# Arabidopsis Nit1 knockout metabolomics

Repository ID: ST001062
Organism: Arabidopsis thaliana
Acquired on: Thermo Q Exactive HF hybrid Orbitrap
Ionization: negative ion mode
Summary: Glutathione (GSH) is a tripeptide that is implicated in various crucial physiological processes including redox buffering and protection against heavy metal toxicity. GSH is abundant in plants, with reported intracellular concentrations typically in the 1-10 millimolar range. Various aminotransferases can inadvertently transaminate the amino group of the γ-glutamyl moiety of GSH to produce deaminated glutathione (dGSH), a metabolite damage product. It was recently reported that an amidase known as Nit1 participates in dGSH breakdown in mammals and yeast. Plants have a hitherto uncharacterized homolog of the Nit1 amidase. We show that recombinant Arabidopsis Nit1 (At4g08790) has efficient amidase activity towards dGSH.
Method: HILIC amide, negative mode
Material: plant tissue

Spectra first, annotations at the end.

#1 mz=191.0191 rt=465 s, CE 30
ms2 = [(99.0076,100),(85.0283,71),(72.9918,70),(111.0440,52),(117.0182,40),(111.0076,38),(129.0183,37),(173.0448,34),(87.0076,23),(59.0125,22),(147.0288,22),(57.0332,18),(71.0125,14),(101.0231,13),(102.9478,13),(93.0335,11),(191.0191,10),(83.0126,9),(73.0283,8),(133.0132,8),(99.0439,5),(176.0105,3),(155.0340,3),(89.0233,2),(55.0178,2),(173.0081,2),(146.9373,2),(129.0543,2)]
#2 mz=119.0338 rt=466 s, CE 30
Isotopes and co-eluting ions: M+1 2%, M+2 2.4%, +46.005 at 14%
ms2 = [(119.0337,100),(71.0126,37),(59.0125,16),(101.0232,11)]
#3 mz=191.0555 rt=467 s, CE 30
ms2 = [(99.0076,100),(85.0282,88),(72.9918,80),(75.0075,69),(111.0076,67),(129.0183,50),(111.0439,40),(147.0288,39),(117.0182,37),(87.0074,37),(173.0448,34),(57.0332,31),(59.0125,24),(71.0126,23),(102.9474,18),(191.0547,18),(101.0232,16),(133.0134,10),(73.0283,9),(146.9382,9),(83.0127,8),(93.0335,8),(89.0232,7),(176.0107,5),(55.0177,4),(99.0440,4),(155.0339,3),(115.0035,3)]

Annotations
1 (191.0191): Ion formula C6H7O7-; adduct and structure open. (p = 0.99)
2 (119.0338): Ion formula C4H7O4-; adduct and structure open.
3 (191.0555): Ion formula C7H11O6-; adduct and structure open. (p = 1.00)
